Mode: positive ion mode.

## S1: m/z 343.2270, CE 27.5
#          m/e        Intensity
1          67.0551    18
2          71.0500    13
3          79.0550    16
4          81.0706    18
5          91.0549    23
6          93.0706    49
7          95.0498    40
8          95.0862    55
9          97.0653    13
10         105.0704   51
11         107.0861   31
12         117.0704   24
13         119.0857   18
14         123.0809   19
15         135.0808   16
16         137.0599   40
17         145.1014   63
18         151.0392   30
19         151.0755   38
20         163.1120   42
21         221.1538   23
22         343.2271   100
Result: Ion formula C22H31O3+; adduct and structure open.
Fragment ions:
67.0551 = C5H7+
71.0500 = C4H7O+
79.0550 = C6H7+
81.0706 = C6H9+
91.0549 = C7H7+
93.0706 = C7H9+
95.0498 = C6H7O+
95.0862 = C7H11+
97.0653 = C6H9O+
105.0704 = C8H9+
107.0861 = C8H11+
117.0704 = C9H9+
119.0857 = C9H11+
123.0809 = C8H11O+
135.0808 = C9H11O+
137.0599 = C8H9O2+
145.1014 = C11H13+ (loss of C11H18O3)
151.0392 = C8H7O3+ (loss of C14H24)
151.0755 = C9H11O2+ (loss of C13H20O)
163.1120 = C11H15O+ (loss of C11H16O2)
221.1538 = C14H21O2+ (loss of C8H10O)
343.2271 = C22H31O3+ precursor

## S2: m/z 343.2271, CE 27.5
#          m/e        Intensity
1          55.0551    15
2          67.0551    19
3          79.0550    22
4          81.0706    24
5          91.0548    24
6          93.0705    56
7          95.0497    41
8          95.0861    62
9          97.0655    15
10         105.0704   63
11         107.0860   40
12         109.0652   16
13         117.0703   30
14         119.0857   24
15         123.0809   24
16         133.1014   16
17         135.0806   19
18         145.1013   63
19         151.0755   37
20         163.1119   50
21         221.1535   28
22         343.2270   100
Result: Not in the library, but it fragments like Tibolone (C#CC1(O)CCC2C3C(C)CC4=C(CCC(=O)C4)C3CCC21C) offset by +30.0106 = +CH2O. Formula C22H30O3, [M+H]+. The link is tentative.
Fragment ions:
55.0551 = C4H7+
67.0551 = C5H7+
79.0550 = C6H7+
81.0706 = C6H9+
91.0548 = C7H7+
93.0705 = C7H9+
95.0497 = C6H7O+
95.0861 = C7H11+
97.0655 = C6H9O+
105.0704 = C8H9+
107.0860 = C8H11+
109.0652 = C7H9O+
117.0703 = C9H9+
119.0857 = C9H11+
123.0809 = C8H11O+
133.1014 = C10H13+
135.0806 = C9H11O+
145.1013 = C11H13+ (loss of C11H18O3)
151.0755 = C9H11O2+ (loss of C13H20O)
163.1119 = C11H15O+ (loss of C11H16O2)
343.2270 = C22H31O3+ precursor

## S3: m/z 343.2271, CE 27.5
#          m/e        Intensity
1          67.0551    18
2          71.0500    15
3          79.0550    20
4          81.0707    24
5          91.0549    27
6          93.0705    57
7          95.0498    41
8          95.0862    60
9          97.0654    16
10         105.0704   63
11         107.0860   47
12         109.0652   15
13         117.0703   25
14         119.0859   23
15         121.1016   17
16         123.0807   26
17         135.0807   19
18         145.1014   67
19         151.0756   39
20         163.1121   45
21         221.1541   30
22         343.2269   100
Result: Level 3: related to the [M+H]+ ion of Tibolone, C#CC1(O)CCC2C3C(C)CC4=C(CCC(=O)C4)C3CCC21C, with +CH2O (+30.0106 Da). So [M+H]+ of C22H30O3. The formula is firmer than the structure.
Fragment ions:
67.0551 = C5H7+
79.0550 = C6H7+
81.0707 = C6H9+
91.0549 = C7H7+
93.0705 = C7H9+
95.0498 = C6H7O+
95.0862 = C7H11+
97.0654 = C6H9O+
105.0704 = C8H9+
107.0860 = C8H11+
109.0652 = C7H9O+
117.0703 = C9H9+
119.0859 = C9H11+
121.1016 = C9H13+
123.0807 = C8H11O+
135.0807 = C9H11O+
145.1014 = C11H13+ (loss of C11H18O3)
151.0756 = C9H11O2+ (loss of C13H20O)
163.1121 = C11H15O+ (loss of C11H16O2)
343.2269 = C22H31O3+ precursor

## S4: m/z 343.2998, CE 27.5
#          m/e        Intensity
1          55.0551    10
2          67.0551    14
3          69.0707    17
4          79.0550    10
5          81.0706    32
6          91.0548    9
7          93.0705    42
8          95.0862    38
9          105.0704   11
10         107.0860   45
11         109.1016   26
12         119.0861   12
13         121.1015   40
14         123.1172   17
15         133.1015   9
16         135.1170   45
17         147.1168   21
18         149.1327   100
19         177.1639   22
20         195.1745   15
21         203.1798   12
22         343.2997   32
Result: Ion formula C24H39O+; adduct and structure open. Class: Steroids and steroid derivatives.
Fragment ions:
55.0551 = C4H7+
67.0551 = C5H7+
69.0707 = C5H9+
79.0550 = C6H7+
81.0706 = C6H9+
91.0548 = C7H7+
93.0705 = C7H9+
95.0862 = C7H11+
105.0704 = C8H9+
107.0860 = C8H11+
109.1016 = C8H13+
119.0861 = C9H11+
121.1015 = C9H13+
123.1172 = C9H15+
133.1015 = C10H13+
135.1170 = C10H15+
147.1168 = C11H15+ (loss of C13H24O)
149.1327 = C11H17+ (loss of C13H22O)
177.1639 = C13H21+ (loss of C11H18O)
195.1745 = C13H23O+ (loss of C11H16)
203.1798 = C15H23+ (loss of C9H16O)
343.2997 = C24H39O+ precursor

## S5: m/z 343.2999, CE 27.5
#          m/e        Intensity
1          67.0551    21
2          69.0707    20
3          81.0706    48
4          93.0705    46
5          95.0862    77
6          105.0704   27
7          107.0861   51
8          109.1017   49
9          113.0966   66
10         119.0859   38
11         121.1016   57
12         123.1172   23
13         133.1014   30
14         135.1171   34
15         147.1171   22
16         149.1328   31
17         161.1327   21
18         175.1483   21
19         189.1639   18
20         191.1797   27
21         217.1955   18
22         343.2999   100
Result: Ion formula C24H39O+; adduct and structure open. Class: Steroids and steroid derivatives.
Fragment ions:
67.0551 = C5H7+
69.0707 = C5H9+
81.0706 = C6H9+
93.0705 = C7H9+
95.0862 = C7H11+
105.0704 = C8H9+
107.0861 = C8H11+
109.1017 = C8H13+
113.0966 = C7H13O+
119.0859 = C9H11+
121.1016 = C9H13+
123.1172 = C9H15+
133.1014 = C10H13+
135.1171 = C10H15+
147.1171 = C11H15+ (loss of C13H24O)
149.1328 = C11H17+ (loss of C13H22O)
161.1327 = C12H17+ (loss of C12H22O)
175.1483 = C13H19+ (loss of C11H20O)
189.1639 = C14H21+ (loss of C10H18O)
191.1797 = C14H23+ (loss of C10H16O)
217.1955 = C16H25+ (loss of C8H14O)
343.2999 = C24H39O+ precursor

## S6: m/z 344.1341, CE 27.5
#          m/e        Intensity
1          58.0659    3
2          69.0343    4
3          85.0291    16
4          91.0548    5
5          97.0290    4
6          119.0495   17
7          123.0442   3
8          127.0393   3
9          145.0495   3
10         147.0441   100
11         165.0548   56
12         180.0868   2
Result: Ion C15H22NO8+, likely [M+NH4]+ of C15H18O8; structure open. Class: Organooxygen compounds.
Fragment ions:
85.0291 = C4H5O2+
91.0548 = C7H7+
119.0495 = C8H7O+
147.0441 = C9H7O2+ (loss of C6H15NO6)
165.0548 = C9H9O3+ (loss of C6H13NO5)

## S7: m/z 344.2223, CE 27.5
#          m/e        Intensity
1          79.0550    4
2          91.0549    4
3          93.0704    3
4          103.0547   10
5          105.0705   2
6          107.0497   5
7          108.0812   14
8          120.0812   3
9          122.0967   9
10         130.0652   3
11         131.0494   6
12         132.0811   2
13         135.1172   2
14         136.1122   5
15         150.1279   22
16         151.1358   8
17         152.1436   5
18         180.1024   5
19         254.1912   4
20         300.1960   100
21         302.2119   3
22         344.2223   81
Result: Ion formula C21H30NO3+; adduct and structure open.
Fragment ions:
79.0550 = C6H7+
103.0547 = C8H7+
107.0497 = C7H7O+
108.0812 = C7H10N+
122.0967 = C8H12N+
131.0494 = C9H7O+
136.1122 = C9H14N+
150.1279 = C10H16N+ (loss of C11H14O3)
152.1436 = C10H18N+ (loss of C11H12O3)
180.1024 = C10H14NO2+ (loss of C11H16O)
300.1960 = C19H26NO2+ (loss of C2H4O)
344.2223 = C21H30NO3+ precursor

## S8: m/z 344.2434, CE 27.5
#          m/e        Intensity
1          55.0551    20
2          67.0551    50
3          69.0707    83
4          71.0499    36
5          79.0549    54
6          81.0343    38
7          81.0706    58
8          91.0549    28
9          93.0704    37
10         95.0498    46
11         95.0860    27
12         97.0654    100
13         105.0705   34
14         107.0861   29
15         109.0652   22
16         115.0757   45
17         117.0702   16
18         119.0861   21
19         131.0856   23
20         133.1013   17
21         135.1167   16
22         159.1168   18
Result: Ion C18H34NO5+, likely [M+NH4]+ of C18H30O5; structure open.
Fragment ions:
55.0551 = C4H7+
67.0551 = C5H7+
69.0707 = C5H9+
71.0499 = C4H7O+
79.0549 = C6H7+
81.0343 = C5H5O+
81.0706 = C6H9+
91.0549 = C7H7+
93.0704 = C7H9+
95.0498 = C6H7O+
95.0860 = C7H11+
97.0654 = C6H9O+
105.0705 = C8H9+
107.0861 = C8H11+
109.0652 = C7H9O+
115.0757 = C6H11O2+
117.0702 = C9H9+
119.0861 = C9H11+
131.0856 = C10H11+
133.1013 = C10H13+
135.1167 = C10H15+
159.1168 = C12H15+ (loss of C6H19NO5)

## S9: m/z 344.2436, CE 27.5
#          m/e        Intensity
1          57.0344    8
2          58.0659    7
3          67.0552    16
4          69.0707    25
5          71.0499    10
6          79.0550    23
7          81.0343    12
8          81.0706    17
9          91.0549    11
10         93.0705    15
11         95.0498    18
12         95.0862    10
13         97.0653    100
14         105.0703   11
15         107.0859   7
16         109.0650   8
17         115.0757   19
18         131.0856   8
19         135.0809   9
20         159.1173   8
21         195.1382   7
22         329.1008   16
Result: Ion C18H34NO5+, likely [M+NH4]+ of C18H30O5; structure open.
Fragment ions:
57.0344 = C3H5O+
67.0552 = C5H7+
69.0707 = C5H9+
71.0499 = C4H7O+
79.0550 = C6H7+
81.0343 = C5H5O+
81.0706 = C6H9+
91.0549 = C7H7+
93.0705 = C7H9+
95.0498 = C6H7O+
95.0862 = C7H11+
97.0653 = C6H9O+
105.0703 = C8H9+
107.0859 = C8H11+
109.0650 = C7H9O+
115.0757 = C6H11O2+
131.0856 = C10H11+
135.0809 = C9H11O+
159.1173 = C12H15+ (loss of C6H19NO5)
195.1382 = C12H19O2+ (loss of C6H15NO3)

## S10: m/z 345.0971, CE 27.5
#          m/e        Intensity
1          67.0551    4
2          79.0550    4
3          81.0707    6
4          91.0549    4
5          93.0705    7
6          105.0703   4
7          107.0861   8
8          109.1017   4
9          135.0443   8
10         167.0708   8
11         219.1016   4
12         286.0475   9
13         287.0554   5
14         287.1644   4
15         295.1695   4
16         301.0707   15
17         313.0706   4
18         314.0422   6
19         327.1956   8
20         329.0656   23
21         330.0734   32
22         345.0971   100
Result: Ion C18H17O7+, likely [M+H]+ of C18H16O7; structure open.
Fragment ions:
67.0551 = C5H7+
79.0550 = C6H7+
81.0707 = C6H9+
91.0549 = C7H7+
93.0705 = C7H9+
105.0703 = C8H9+
107.0861 = C8H11+
135.0443 = C8H7O2+
167.0708 = C9H11O3+ (loss of C9H6O4)
286.0475 = C15H10O6+•
287.0554 = C15H11O6+ (loss of C3H6O)
301.0707 = C16H13O6+ (loss of C2H4O)
313.0706 = C17H13O6+ (loss of CH4O)
329.0656 = C17H13O7+ (loss of CH4)
330.0734 = C17H14O7+•
345.0971 = C18H17O7+ precursor

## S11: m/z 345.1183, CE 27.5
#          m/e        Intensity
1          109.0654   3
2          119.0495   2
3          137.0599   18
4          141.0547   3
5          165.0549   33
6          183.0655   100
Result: Ion formula C15H21O9+; adduct and structure open. Class: Organooxygen compounds.
Fragment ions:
137.0599 = C8H9O2+
165.0549 = C9H9O3+ (loss of C6H12O6)
183.0655 = C9H11O4+ (loss of C6H10O5)

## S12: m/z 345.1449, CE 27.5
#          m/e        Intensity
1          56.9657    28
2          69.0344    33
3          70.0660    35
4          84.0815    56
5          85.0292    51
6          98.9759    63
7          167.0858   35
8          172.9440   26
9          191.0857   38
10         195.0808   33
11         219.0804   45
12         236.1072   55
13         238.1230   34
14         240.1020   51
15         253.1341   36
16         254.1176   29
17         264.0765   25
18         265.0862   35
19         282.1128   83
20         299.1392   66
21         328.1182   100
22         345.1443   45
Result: Ion C18H21N2O5+, likely [M+H]+ of C18H20N2O5; structure open.
Fragment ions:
69.0344 = C4H5O+
70.0660 = C4H8N+
84.0815 = C5H10N+
85.0292 = C4H5O2+
167.0858 = C13H11+ (loss of C5H10N2O5)
191.0857 = C15H11+ (loss of C3H10N2O5)
195.0808 = C14H11O+ (loss of C4H10N2O4)
219.0804 = C16H11O+ (loss of C2H10N2O4)
236.1072 = C16H14NO+ (loss of C2H7NO4)
238.1230 = C16H16NO+ (loss of C2H5NO4)
240.1020 = C15H14NO2+ (loss of C3H7NO3)
253.1341 = C16H17N2O+ (loss of C2H4O4)
254.1176 = C16H16NO2+ (loss of C2H5NO3)
265.0862 = C17H13O3+ (loss of CH8N2O2)
282.1128 = C17H16NO3+ (loss of CH5NO2)
299.1392 = C17H19N2O3+ (loss of CH2O2)
328.1182 = C18H18NO5+ (loss of NH3)
345.1443 = C18H21N2O5+ precursor
Structure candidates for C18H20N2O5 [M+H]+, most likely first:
NC(Cc1ccc(Oc2ccc(CC(N)C(=O)O)cc2)cc1)C(=O)O 15%
NC(Cc1ccccc1-c1cc(O)ccc1CC(N)C(=O)O)C(=O)O 10%
NC(Cc1cccc(-c2cc(CC(N)C(=O)O)ccc2O)c1)C(=O)O (in silico) 9%
other 66%

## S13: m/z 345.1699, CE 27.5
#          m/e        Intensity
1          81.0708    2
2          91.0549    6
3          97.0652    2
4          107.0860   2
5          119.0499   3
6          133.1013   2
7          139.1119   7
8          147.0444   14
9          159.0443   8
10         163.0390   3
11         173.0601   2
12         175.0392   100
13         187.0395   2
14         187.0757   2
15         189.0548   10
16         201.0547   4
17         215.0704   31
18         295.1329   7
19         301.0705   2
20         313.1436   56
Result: Ion formula C20H25O5+; adduct and structure open.
Fragment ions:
91.0549 = C7H7+
139.1119 = C9H15O+
147.0444 = C9H7O2+ (loss of C11H18O3)
159.0443 = C10H7O2+ (loss of C10H18O3)
175.0392 = C10H7O3+ (loss of C10H18O2)
189.0548 = C11H9O3+ (loss of C9H16O2)
201.0547 = C12H9O3+ (loss of C8H16O2)
215.0704 = C13H11O3+ (loss of C7H14O2)
295.1329 = C19H19O3+ (loss of CH6O2)
313.1436 = C19H21O4+ (loss of CH4O)

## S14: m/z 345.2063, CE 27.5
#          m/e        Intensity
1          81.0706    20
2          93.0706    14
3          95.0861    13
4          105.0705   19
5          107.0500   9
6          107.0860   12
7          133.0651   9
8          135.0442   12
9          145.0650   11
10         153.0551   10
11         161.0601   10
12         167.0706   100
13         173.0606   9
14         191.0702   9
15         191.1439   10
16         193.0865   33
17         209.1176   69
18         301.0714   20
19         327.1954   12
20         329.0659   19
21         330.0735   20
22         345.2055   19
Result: Ion formula C21H29O4+; adduct and structure open.
Fragment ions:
81.0706 = C6H9+
93.0706 = C7H9+
95.0861 = C7H11+
105.0705 = C8H9+
107.0500 = C7H7O+
107.0860 = C8H11+
133.0651 = C9H9O+
135.0442 = C8H7O2+
145.0650 = C10H9O+
153.0551 = C8H9O3+ (loss of C13H20O)
161.0601 = C10H9O2+ (loss of C11H20O2)
167.0706 = C9H11O3+ (loss of C12H18O)
173.0606 = C11H9O2+ (loss of C10H20O2)
191.0702 = C11H11O3+ (loss of C10H18O)
191.1439 = C13H19O+ (loss of C8H10O3)
193.0865 = C11H13O3+ (loss of C10H16O)
209.1176 = C12H17O3+ (loss of C9H12O)
327.1954 = C21H27O3+ (loss of H2O)
345.2055 = C21H29O4+ precursor

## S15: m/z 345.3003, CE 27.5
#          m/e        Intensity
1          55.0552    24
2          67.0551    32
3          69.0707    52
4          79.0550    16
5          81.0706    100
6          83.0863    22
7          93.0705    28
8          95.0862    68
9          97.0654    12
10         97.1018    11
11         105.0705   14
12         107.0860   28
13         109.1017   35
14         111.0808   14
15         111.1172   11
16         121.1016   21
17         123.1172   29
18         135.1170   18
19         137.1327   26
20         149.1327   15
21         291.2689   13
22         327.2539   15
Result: Ion formula C20H41O4+; adduct and structure open.
Fragment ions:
55.0552 = C4H7+
67.0551 = C5H7+
69.0707 = C5H9+
79.0550 = C6H7+
81.0706 = C6H9+
83.0863 = C6H11+
93.0705 = C7H9+
95.0862 = C7H11+
97.0654 = C6H9O+
97.1018 = C7H13+
105.0705 = C8H9+
107.0860 = C8H11+
109.1017 = C8H13+
111.0808 = C7H11O+
111.1172 = C8H15+
121.1016 = C9H13+
123.1172 = C9H15+
135.1170 = C10H15+
137.1327 = C10H17+
149.1327 = C11H17+ (loss of C9H24O4)
291.2689 = C20H35O+ (loss of 3 H2O)

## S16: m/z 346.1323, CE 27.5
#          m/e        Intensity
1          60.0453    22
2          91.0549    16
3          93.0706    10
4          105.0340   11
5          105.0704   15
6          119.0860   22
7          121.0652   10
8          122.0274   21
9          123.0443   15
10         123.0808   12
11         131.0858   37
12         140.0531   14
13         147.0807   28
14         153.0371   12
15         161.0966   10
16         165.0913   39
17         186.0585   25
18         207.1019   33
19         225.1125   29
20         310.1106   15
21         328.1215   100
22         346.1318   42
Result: Ion formula C15H24NO6S+; adduct and structure open.
Fragment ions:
60.0453 = C2H6NO+
91.0549 = C7H7+
93.0706 = C7H9+
105.0340 = C7H5O+
105.0704 = C8H9+
119.0860 = C9H11+
121.0652 = C8H9O+
122.0274 = C3H8NO2S+
123.0443 = C7H7O2+
123.0808 = C8H11O+
131.0858 = C10H11+
140.0531 = C7H10NS+
147.0807 = C10H11O+ (loss of C5H13NO5S)
153.0371 = C8H9OS+ (loss of C7H15NO5)
161.0966 = C11H13O+ (loss of C4H11NO5S)
165.0913 = C10H13O2+ (loss of C5H11NO4S)
186.0585 = C8H12NO2S+ (loss of C7H12O4)
207.1019 = C12H15O3+ (loss of C3H9NO3S)
225.1125 = C12H17O4+ (loss of C3H7NO2S)
310.1106 = C15H20NO4S+ (loss of 2 H2O)
328.1215 = C15H22NO5S+ (loss of H2O)
346.1318 = C15H24NO6S+ precursor

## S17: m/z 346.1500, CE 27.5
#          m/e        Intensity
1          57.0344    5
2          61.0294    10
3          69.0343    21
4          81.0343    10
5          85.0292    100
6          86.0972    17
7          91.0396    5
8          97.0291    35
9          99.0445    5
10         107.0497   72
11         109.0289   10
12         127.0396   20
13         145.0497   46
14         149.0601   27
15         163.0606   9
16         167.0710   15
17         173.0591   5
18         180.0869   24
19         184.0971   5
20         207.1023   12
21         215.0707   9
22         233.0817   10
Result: Ion formula C15H24NO8+; adduct and structure open. Class: Organooxygen compounds.
Fragment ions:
57.0344 = C3H5O+
61.0294 = C2H5O2+
69.0343 = C4H5O+
81.0343 = C5H5O+
85.0292 = C4H5O2+
91.0396 = C3H7O3+
97.0291 = C5H5O2+
99.0445 = C5H7O2+
107.0497 = C7H7O+
109.0289 = C6H5O2+
127.0396 = C6H7O3+
145.0497 = C6H9O4+
149.0601 = C9H9O2+ (loss of C6H15NO6)
163.0606 = C6H11O5+ (loss of C9H13NO3)
167.0710 = C9H11O3+ (loss of C6H13NO5)
180.0869 = C6H14NO5+ (loss of C9H10O3)
184.0971 = C9H14NO3+ (loss of C6H10O5)
207.1023 = C12H15O3+ (loss of C3H9NO5)
215.0707 = C13H11O3+ (loss of C2H13NO5)
233.0817 = C13H13O4+ (loss of C2H11NO4)

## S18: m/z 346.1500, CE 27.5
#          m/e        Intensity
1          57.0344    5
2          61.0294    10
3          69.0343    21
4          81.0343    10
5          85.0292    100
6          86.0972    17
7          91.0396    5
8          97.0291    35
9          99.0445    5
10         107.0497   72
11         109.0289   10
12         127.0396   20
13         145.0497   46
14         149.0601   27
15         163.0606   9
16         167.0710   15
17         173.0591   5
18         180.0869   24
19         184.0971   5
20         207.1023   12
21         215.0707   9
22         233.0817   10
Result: Ion formula C15H24NO8+; adduct and structure open. Class: Organooxygen compounds.
Fragment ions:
57.0344 = C3H5O+
61.0294 = C2H5O2+
69.0343 = C4H5O+
81.0343 = C5H5O+
85.0292 = C4H5O2+
91.0396 = C3H7O3+
97.0291 = C5H5O2+
99.0445 = C5H7O2+
107.0497 = C7H7O+
109.0289 = C6H5O2+
127.0396 = C6H7O3+
145.0497 = C6H9O4+
149.0601 = C9H9O2+ (loss of C6H15NO6)
163.0606 = C6H11O5+ (loss of C9H13NO3)
167.0710 = C9H11O3+ (loss of C6H13NO5)
180.0869 = C6H14NO5+ (loss of C9H10O3)
184.0971 = C9H14NO3+ (loss of C6H10O5)
207.1023 = C12H15O3+ (loss of C3H9NO5)
215.0707 = C13H11O3+ (loss of C2H13NO5)
233.0817 = C13H13O4+ (loss of C2H11NO4)

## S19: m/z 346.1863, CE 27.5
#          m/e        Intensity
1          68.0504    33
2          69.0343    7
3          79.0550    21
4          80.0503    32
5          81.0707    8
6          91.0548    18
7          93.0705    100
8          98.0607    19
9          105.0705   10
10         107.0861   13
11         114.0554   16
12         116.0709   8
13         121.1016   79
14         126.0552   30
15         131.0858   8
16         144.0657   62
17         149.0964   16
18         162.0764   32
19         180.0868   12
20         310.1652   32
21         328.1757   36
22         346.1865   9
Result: Ion formula C16H28NO7+; adduct and structure open.
Fragment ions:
68.0504 = C4H6N+
69.0343 = C4H5O+
79.0550 = C6H7+
80.0503 = C5H6N+
81.0707 = C6H9+
91.0548 = C7H7+
93.0705 = C7H9+
98.0607 = C5H8NO+
105.0705 = C8H9+
107.0861 = C8H11+
114.0554 = C5H8NO2+
116.0709 = C5H10NO2+
121.1016 = C9H13+
126.0552 = C6H8NO2+
131.0858 = C10H11+
144.0657 = C6H10NO3+
149.0964 = C10H13O+ (loss of C6H15NO6)
162.0764 = C6H12NO4+ (loss of C10H16O3)
180.0868 = C6H14NO5+ (loss of C10H14O2)
310.1652 = C16H24NO5+ (loss of 2 H2O)
328.1757 = C16H26NO6+ (loss of H2O)
346.1865 = C16H28NO7+ precursor

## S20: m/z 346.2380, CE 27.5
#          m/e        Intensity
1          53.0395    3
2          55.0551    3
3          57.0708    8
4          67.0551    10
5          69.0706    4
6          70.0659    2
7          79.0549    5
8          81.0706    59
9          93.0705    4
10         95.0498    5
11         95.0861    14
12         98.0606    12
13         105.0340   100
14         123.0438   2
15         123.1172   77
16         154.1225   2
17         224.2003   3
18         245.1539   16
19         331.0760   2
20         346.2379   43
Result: Ion C21H32NO3+, likely [M+H]+ of C21H31NO3; structure open.
Fragment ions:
57.0708 = C4H9+
67.0551 = C5H7+
69.0706 = C5H9+
79.0549 = C6H7+
81.0706 = C6H9+
95.0498 = C6H7O+
95.0861 = C7H11+
98.0606 = C5H8NO+
105.0340 = C7H5O+
123.1172 = C9H15+
245.1539 = C16H21O2+ (loss of C5H11NO)
346.2379 = C21H32NO3+ precursor

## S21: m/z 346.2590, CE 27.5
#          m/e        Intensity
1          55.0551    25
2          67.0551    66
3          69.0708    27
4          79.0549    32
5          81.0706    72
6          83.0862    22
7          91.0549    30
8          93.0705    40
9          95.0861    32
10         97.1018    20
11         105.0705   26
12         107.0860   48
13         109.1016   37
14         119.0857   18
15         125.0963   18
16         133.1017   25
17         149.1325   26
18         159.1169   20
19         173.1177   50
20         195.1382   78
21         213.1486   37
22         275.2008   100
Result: Ion C18H36NO5+, likely [M+NH4]+ of C18H32O5; structure open. Class: Fatty Acyls.
Fragment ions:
55.0551 = C4H7+
67.0551 = C5H7+
69.0708 = C5H9+
79.0549 = C6H7+
81.0706 = C6H9+
83.0862 = C6H11+
91.0549 = C7H7+
93.0705 = C7H9+
95.0861 = C7H11+
97.1018 = C7H13+
105.0705 = C8H9+
107.0860 = C8H11+
109.1016 = C8H13+
119.0857 = C9H11+
125.0963 = C8H13O+
133.1017 = C10H13+
149.1325 = C11H17+ (loss of C7H19NO5)
159.1169 = C12H15+ (loss of C6H21NO5)
173.1177 = C9H17O3+ (loss of C9H19NO2)
213.1486 = C12H21O3+ (loss of C6H15NO2)
275.2008 = C18H27O2+ (loss of H9NO3)

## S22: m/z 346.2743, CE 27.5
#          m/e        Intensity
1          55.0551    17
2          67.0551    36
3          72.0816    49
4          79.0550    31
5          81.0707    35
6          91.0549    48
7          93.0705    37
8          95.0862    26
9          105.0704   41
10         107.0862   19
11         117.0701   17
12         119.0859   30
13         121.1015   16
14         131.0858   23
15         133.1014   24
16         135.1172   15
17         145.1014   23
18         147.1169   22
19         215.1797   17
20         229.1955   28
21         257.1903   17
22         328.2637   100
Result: Ion formula C22H36NO2+; adduct and structure open.
Fragment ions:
55.0551 = C4H7+
67.0551 = C5H7+
72.0816 = C4H10N+
79.0550 = C6H7+
81.0707 = C6H9+
91.0549 = C7H7+
93.0705 = C7H9+
95.0862 = C7H11+
105.0704 = C8H9+
107.0862 = C8H11+
117.0701 = C9H9+
119.0859 = C9H11+
121.1015 = C9H13+
131.0858 = C10H11+
133.1014 = C10H13+
135.1172 = C10H15+
145.1014 = C11H13+
147.1169 = C11H15+ (loss of C11H21NO2)
215.1797 = C16H23+ (loss of C6H13NO2)
229.1955 = C17H25+ (loss of C5H11NO2)
257.1903 = C18H25O+ (loss of C4H11NO)
328.2637 = C22H34NO+ (loss of H2O)

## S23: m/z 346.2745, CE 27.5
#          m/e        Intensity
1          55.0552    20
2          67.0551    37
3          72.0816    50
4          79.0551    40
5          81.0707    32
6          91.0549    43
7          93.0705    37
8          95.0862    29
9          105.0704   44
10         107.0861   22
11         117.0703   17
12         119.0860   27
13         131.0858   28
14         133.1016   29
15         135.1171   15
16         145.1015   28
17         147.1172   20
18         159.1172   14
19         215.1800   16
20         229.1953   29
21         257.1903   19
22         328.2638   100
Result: Ion formula C22H36NO2+; adduct and structure open.
Fragment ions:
55.0552 = C4H7+
67.0551 = C5H7+
72.0816 = C4H10N+
79.0551 = C6H7+
81.0707 = C6H9+
91.0549 = C7H7+
93.0705 = C7H9+
95.0862 = C7H11+
105.0704 = C8H9+
107.0861 = C8H11+
117.0703 = C9H9+
119.0860 = C9H11+
131.0858 = C10H11+
133.1016 = C10H13+
135.1171 = C10H15+
145.1015 = C11H13+
147.1172 = C11H15+ (loss of C11H21NO2)
159.1172 = C12H15+ (loss of C10H21NO2)
215.1800 = C16H23+ (loss of C6H13NO2)
229.1953 = C17H25+ (loss of C5H11NO2)
257.1903 = C18H25O+ (loss of C4H11NO)
328.2638 = C22H34NO+ (loss of H2O)

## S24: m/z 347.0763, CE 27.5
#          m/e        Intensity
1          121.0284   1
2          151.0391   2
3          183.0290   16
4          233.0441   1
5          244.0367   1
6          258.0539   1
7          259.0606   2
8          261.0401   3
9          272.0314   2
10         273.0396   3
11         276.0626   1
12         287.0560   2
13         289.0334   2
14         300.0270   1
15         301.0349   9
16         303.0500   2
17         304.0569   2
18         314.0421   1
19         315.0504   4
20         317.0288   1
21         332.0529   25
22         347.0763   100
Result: [M+H]+ of C17H14O8. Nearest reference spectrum Limocitrin, COc1cc(-c2oc3c(OC)c(O)cc(O)c3c(=O)c2O)ccc1O; the fit is partial, so an isomer is as likely. Compound class: Phenylpropanoids and polyketides / Flavonoids.
Fragment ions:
121.0284 = C7H5O2+
151.0391 = C8H7O3+ (loss of C9H8O5)
183.0290 = C8H7O5+ (loss of C9H8O3)
233.0441 = C12H9O5+ (loss of C5H6O3)
259.0606 = C14H11O5+ (loss of C3H4O3)
261.0401 = C13H9O6+ (loss of C4H6O2)
273.0396 = C14H9O6+ (loss of C3H6O2)
287.0560 = C15H11O6+ (loss of C2H4O2)
301.0349 = C15H9O7+ (loss of C2H6O)
303.0500 = C15H11O7+ (loss of C2H4O)
315.0504 = C16H11O7+ (loss of CH4O)
332.0529 = C16H12O8+•
347.0763 = C17H15O8+ precursor

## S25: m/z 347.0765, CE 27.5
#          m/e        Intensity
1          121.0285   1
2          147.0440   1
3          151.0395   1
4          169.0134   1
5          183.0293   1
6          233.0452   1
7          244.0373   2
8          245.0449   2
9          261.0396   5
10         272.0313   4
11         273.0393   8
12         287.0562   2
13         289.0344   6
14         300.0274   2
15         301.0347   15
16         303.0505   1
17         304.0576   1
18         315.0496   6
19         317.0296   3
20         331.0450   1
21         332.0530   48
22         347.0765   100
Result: Neutral formula C17H14O8 ([M+H]+); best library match Limocitrin, SMILES O=c1c(O)c(-c2ccc(O)c(OC)c2)oc2c(OC)c(O)cc(O)c12. Class: Flavonoids.
Fragment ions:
121.0285 = C7H5O2+
147.0440 = C9H7O2+
151.0395 = C8H7O3+ (loss of C9H8O5)
169.0134 = C7H5O5+ (loss of C10H10O3)
183.0293 = C8H7O5+ (loss of C9H8O3)
233.0452 = C12H9O5+ (loss of C5H6O3)
245.0449 = C13H9O5+ (loss of C4H6O3)
261.0396 = C13H9O6+ (loss of C4H6O2)
273.0393 = C14H9O6+ (loss of C3H6O2)
287.0562 = C15H11O6+ (loss of C2H4O2)
289.0344 = C14H9O7+ (loss of C3H6O)
301.0347 = C15H9O7+ (loss of C2H6O)
303.0505 = C15H11O7+ (loss of C2H4O)
317.0296 = C15H9O8+ (loss of C2H6)
331.0450 = C16H11O8+ (loss of CH4)
332.0530 = C16H12O8+•
347.0765 = C17H15O8+ precursor

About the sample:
Organism listed for the study: Zanthoxylum armatum
Mass spectrometer: Q Exactive
Project: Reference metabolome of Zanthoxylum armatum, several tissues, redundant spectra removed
